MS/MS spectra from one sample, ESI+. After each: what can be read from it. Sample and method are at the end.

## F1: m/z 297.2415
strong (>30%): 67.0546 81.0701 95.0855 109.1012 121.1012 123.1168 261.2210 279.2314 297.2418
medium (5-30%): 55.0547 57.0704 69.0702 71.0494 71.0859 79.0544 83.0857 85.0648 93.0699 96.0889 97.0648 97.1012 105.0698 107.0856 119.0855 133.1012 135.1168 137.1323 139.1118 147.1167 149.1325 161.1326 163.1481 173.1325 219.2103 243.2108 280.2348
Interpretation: The ion is C18H33O3+. Retention 310 s.
Peaks:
  297.2418 precursor
  279.2314 C18H31O2+ (H2O lost)
  261.2210 C18H29O+ (2 H2O lost)
  243.2108 C18H27+ (3 H2O lost)
  219.2103 C16H27+ (C2H6O3 lost)
  163.1481 C12H19+
  161.1326 C12H17+
  149.1325 C11H17+
  147.1167 C11H15+
  139.1118 C9H15O+
  137.1323 C10H17+
  135.1168 C10H15+
  123.1168 C9H15+
  119.0855 C9H11+
  109.1012 C8H13+
  107.0856 C8H11+
  105.0698 C8H9+
  97.1012 C7H13+
  97.0648 C6H9O+
  95.0855 C7H11+
  93.0699 C7H9+
  85.0648 C5H9O+
  83.0857 C6H11+
  81.0701 C6H9+
  79.0544 C6H7+
  71.0859 C5H11+
  71.0494 C4H7O+
  69.0702 C5H9+
  67.0546 C5H7+
  57.0704 C4H9+
  55.0547 C4H7+

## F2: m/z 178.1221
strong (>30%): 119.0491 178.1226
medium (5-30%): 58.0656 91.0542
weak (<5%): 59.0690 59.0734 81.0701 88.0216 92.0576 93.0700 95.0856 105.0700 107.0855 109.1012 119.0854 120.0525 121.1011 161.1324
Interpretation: The ion is C11H16NO+. Class: Benzene and substituted derivatives. Retention 281 s.
Candidates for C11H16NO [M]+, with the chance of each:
  (3-formylphenyl)methyl-trimethylazanium, C[N+](C)(C)Cc1cccc(C=O)c1 (0.34)
  (2-formylphenyl)methyl-trimethylazanium, C[N+](C)(C)Cc1ccccc1C=O (0.27)
  trimethyl(phenacyl)azanium, C[N+](C)(C)CC(=O)c1ccccc1 (0.16)
  (4-formylphenyl)methyl-trimethylazanium, C[N+](C)(C)Cc1ccc(C=O)cc1 (0.04)
  not listed (0.19)
Peaks:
  178.1226 precursor
  119.0491 C8H7O+ (C3H9N lost)
  91.0542 C7H7+ (C4H9NO lost)
  58.0656 C3H8N+

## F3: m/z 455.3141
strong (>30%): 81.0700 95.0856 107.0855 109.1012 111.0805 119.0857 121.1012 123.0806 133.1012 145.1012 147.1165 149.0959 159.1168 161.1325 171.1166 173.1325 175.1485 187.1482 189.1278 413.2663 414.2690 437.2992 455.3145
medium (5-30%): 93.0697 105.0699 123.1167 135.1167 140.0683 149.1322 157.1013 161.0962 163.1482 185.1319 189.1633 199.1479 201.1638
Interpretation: Level 3: related to the [M+H-H2O]+ ion of enoxolone, CC1(C(=O)O)CCC2(C)CCC3(C)C(=CC(=O)C4C5(C)CCC(O)C(C)(C)C5CCC43C)C2C1, with +O -CH2 (+1.9793 Da). Ion formula C29H43O4+. The scaffold is a hypothesis. Retention 287 s.
Peaks:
  455.3145 precursor
  201.1638 C15H21+
  199.1479 C15H19+
  189.1633 C14H21+
  189.1278 C13H17O+
  187.1482 C14H19+
  185.1319 C14H17+
  175.1485 C13H19+
  173.1325 C13H17+
  171.1166 C13H15+
  163.1482 C12H19+
  161.1325 C12H17+
  161.0962 C11H13O+
  159.1168 C12H15+
  157.1013 C12H13+
  149.1322 C11H17+
  149.0959 C10H13O+
  147.1165 C11H15+
  145.1012 C11H13+
  135.1167 C10H15+
  123.1167 C9H15+
  123.0806 C8H11O+
  119.0857 C9H11+
  111.0805 C7H11O+
  109.1012 C8H13+
  107.0855 C8H11+
  105.0699 C8H9+
  95.0856 C7H11+
  93.0697 C7H9+
  81.0700 C6H9+

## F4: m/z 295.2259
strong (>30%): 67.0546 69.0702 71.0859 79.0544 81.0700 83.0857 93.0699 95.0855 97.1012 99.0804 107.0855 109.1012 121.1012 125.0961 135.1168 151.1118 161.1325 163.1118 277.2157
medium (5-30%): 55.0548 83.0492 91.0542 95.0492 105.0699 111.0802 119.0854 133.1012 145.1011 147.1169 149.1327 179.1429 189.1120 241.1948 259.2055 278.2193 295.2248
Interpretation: The ion is C18H31O3+. Retention 286 s.
Peaks:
  295.2248 precursor
  277.2157 C18H29O2+ (H2O lost)
  259.2055 C18H27O+ (2 H2O lost)
  241.1948 C18H25+ (3 H2O lost)
  179.1429 C12H19O+
  163.1118 C11H15O+
  161.1325 C12H17+
  151.1118 C10H15O+
  149.1327 C11H17+
  147.1169 C11H15+
  145.1011 C11H13+
  135.1168 C10H15+
  125.0961 C8H13O+
  119.0854 C9H11+
  111.0802 C7H11O+
  109.1012 C8H13+
  107.0855 C8H11+
  105.0699 C8H9+
  99.0804 C6H11O+
  97.1012 C7H13+
  95.0855 C7H11+
  95.0492 C6H7O+
  93.0699 C7H9+
  91.0542 C7H7+
  83.0857 C6H11+
  83.0492 C5H7O+
  81.0700 C6H9+
  79.0544 C6H7+
  71.0859 C5H11+
  69.0702 C5H9+
  67.0546 C5H7+
  55.0548 C4H7+

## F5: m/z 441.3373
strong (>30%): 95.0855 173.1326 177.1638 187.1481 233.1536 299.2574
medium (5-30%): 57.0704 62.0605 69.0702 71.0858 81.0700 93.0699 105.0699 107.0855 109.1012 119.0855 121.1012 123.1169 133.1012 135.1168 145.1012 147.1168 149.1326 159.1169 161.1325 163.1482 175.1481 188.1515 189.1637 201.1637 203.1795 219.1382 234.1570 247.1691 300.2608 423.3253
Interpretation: The ion is C29H45O3+. Retention 298 s.
Peaks:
  423.3253 C29H43O2+ (H2O lost)
  299.2574 C18H35O3+
  247.1691 C16H23O2+
  233.1536 C15H21O2+
  219.1382 C14H19O2+
  203.1795 C15H23+
  201.1637 C15H21+
  189.1637 C14H21+
  187.1481 C14H19+
  177.1638 C13H21+
  175.1481 C13H19+
  173.1326 C13H17+
  163.1482 C12H19+
  161.1325 C12H17+
  159.1169 C12H15+
  149.1326 C11H17+
  147.1168 C11H15+
  145.1012 C11H13+
  135.1168 C10H15+
  123.1169 C9H15+
  119.0855 C9H11+
  109.1012 C8H13+
  107.0855 C8H11+
  105.0699 C8H9+
  95.0855 C7H11+
  93.0699 C7H9+
  81.0700 C6H9+
  71.0858 C5H11+
  69.0702 C5H9+
  57.0704 C4H9+

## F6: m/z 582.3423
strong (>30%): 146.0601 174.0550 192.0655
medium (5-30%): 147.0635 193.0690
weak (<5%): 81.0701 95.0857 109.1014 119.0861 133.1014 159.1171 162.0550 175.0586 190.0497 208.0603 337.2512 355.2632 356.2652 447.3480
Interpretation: Likely formula C34H47NO7 ([M+H]+, ion C34H48NO7+). Class: Steroids and steroid derivatives. Retention 292 s.
Candidates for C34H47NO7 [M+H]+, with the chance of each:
  CC(CCC(=O)O)C1CCC2C3C(O)CC4CC(OC(=O)CC5C(=O)Nc6ccccc65)CCC4(C)C3CC(O)C12C (in silico) (0.17)
  not listed (0.83)
Peaks:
  192.0655 C10H10NO3+
  174.0550 C10H8NO2+
  162.0550 C9H8NO2+
  146.0601 C9H8NO+

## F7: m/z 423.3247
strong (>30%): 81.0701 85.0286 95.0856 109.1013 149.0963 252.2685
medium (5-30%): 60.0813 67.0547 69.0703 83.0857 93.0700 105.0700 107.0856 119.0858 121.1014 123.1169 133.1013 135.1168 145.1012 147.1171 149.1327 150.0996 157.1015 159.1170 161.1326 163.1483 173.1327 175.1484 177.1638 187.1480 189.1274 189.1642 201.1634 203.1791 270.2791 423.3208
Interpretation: The ion is C29H43O2+. Retention 304 s.
Peaks:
  423.3208 precursor
  203.1791 C15H23+
  201.1634 C15H21+
  189.1642 C14H21+
  189.1274 C13H17O+
  187.1480 C14H19+
  177.1638 C13H21+
  175.1484 C13H19+
  173.1327 C13H17+
  163.1483 C12H19+
  161.1326 C12H17+
  159.1170 C12H15+
  157.1015 C12H13+
  149.1327 C11H17+
  149.0963 C10H13O+
  147.1171 C11H15+
  145.1012 C11H13+
  135.1168 C10H15+
  123.1169 C9H15+
  119.0858 C9H11+
  109.1013 C8H13+
  107.0856 C8H11+
  105.0700 C8H9+
  95.0856 C7H11+
  93.0700 C7H9+
  85.0286 C4H5O2+
  83.0857 C6H11+
  81.0701 C6H9+
  69.0703 C5H9+
  67.0547 C5H7+

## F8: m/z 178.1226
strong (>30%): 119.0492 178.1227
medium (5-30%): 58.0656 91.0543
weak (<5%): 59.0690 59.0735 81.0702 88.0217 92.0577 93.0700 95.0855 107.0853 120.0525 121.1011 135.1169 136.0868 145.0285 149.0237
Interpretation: The ion is C11H16NO+. Retention 303 s.
Candidates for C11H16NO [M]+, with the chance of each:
  (3-formylphenyl)methyl-trimethylazanium, C[N+](C)(C)Cc1cccc(C=O)c1 (0.34)
  (2-formylphenyl)methyl-trimethylazanium, C[N+](C)(C)Cc1ccccc1C=O (0.27)
  trimethyl(phenacyl)azanium, C[N+](C)(C)CC(=O)c1ccccc1 (0.16)
  (4-formylphenyl)methyl-trimethylazanium, C[N+](C)(C)Cc1ccc(C=O)cc1 (0.04)
  not listed (0.19)
Peaks:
  178.1227 precursor
  119.0492 C8H7O+ (C3H9N lost)
  91.0543 C7H7+ (C4H9NO lost)
  58.0656 C3H8N+

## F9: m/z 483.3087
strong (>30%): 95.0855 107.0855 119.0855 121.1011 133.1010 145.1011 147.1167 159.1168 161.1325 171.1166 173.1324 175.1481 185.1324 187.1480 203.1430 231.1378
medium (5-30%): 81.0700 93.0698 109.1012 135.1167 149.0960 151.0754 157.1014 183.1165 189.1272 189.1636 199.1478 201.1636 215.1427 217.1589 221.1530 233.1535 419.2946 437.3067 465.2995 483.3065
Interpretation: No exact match. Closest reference: Arjungenin, CC1(C)CCC2(C(=O)O)CCC3(C)C(=CCC4C5(C)CC(O)C(O)C(C)(CO)C5CCC43C)C2C1O ([M+H-H2O]+ 487.3418), shifted by -4.0313 (-H4). That gives C30H43O5+. The scaffold is a hypothesis. Retention 280 s.
Peaks:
  483.3065 precursor
  437.3067 C29H41O3+ (CH2O2 lost)
  231.1378 C15H19O2+
  221.1530 C14H21O2+
  217.1589 C15H21O+
  201.1636 C15H21+
  199.1478 C15H19+
  189.1636 C14H21+
  189.1272 C13H17O+
  187.1480 C14H19+
  185.1324 C14H17+
  183.1165 C14H15+
  175.1481 C13H19+
  173.1324 C13H17+
  171.1166 C13H15+
  161.1325 C12H17+
  159.1168 C12H15+
  157.1014 C12H13+
  151.0754 C9H11O2+
  147.1167 C11H15+
  145.1011 C11H13+
  135.1167 C10H15+
  119.0855 C9H11+
  109.1012 C8H13+
  95.0855 C7H11+
  93.0698 C7H9+

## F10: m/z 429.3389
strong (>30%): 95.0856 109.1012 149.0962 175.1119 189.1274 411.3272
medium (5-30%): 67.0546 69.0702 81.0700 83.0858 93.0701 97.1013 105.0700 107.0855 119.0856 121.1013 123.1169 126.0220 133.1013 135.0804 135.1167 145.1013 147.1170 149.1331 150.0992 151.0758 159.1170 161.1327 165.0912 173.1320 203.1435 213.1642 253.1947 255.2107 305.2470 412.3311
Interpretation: Precursor ion composition C25H49O3S+; no structure assigned. Retention 308 s.
Peaks:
  411.3272 C25H47O2S+ (H2O lost)
  213.1642 C16H21+
  203.1435 C14H19O+
  189.1274 C13H17O+
  175.1119 C12H15O+
  173.1320 C13H17+
  165.0912 C10H13O2+
  161.1327 C12H17+
  159.1170 C12H15+
  151.0758 C9H11O2+
  149.1331 C11H17+
  149.0962 C10H13O+
  147.1170 C11H15+
  145.1013 C11H13+
  135.1167 C10H15+
  135.0804 C9H11O+
  123.1169 C9H15+
  119.0856 C9H11+
  109.1012 C8H13+
  107.0855 C8H11+
  105.0700 C8H9+
  97.1013 C7H13+
  95.0856 C7H11+
  93.0701 C7H9+
  83.0858 C6H11+
  81.0700 C6H9+
  69.0702 C5H9+
  67.0546 C5H7+

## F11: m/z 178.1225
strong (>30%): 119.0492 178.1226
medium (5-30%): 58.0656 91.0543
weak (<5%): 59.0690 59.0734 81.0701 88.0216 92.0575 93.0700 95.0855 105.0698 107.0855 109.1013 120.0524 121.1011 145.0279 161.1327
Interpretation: The ion is C11H16NO+. Class: Benzene and substituted derivatives. Retention 293 s.
Candidates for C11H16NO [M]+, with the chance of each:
  (3-formylphenyl)methyl-trimethylazanium, C[N+](C)(C)Cc1cccc(C=O)c1 (0.34)
  (2-formylphenyl)methyl-trimethylazanium, C[N+](C)(C)Cc1ccccc1C=O (0.27)
  trimethyl(phenacyl)azanium, C[N+](C)(C)CC(=O)c1ccccc1 (0.16)
  (4-formylphenyl)methyl-trimethylazanium, C[N+](C)(C)Cc1ccc(C=O)cc1 (0.04)
  not listed (0.19)
Peaks:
  178.1226 precursor
  119.0492 C8H7O+ (C3H9N lost)
  91.0543 C7H7+ (C4H9NO lost)
  58.0656 C3H8N+

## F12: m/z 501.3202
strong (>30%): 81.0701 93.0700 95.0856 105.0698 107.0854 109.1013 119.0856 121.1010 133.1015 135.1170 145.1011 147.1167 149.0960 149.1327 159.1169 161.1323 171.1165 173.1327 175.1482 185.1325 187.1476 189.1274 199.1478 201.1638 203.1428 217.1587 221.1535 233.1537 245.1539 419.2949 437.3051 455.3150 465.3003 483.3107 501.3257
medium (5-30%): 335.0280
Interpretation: The ion is C30H45O6+. Class: Prenol lipids. Retention 285 s.
Peaks:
  501.3257 precursor
  483.3107 C30H43O5+ (H2O lost)
  465.3003 C30H41O4+ (2 H2O lost)
  455.3150 C29H43O4+ (CH2O2 lost)
  437.3051 C29H41O3+ (CH2O2 + H2O lost)
  419.2949 C29H39O2+ (CH6O4 lost)
  245.1539 C16H21O2+
  233.1537 C15H21O2+
  221.1535 C14H21O2+
  217.1587 C15H21O+
  203.1428 C14H19O+
  201.1638 C15H21+
  199.1478 C15H19+
  189.1274 C13H17O+
  187.1476 C14H19+
  185.1325 C14H17+
  175.1482 C13H19+
  173.1327 C13H17+
  171.1165 C13H15+
  161.1323 C12H17+
  159.1169 C12H15+
  149.1327 C11H17+
  149.0960 C10H13O+
  147.1167 C11H15+
  145.1011 C11H13+
  135.1170 C10H15+
  119.0856 C9H11+
  109.1013 C8H13+
  107.0854 C8H11+
  105.0698 C8H9+
  95.0856 C7H11+
  93.0700 C7H9+
  81.0701 C6H9+

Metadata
Species: Mus musculus
Mass spectrometer: Q Exactive
Study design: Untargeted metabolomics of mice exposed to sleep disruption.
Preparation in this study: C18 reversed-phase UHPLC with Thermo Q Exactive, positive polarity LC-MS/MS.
Strain: C57BL/6N
Treatment: sleep disruption (group not specified)
Method: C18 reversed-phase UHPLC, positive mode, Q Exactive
Dataset: ONR MouseStudy
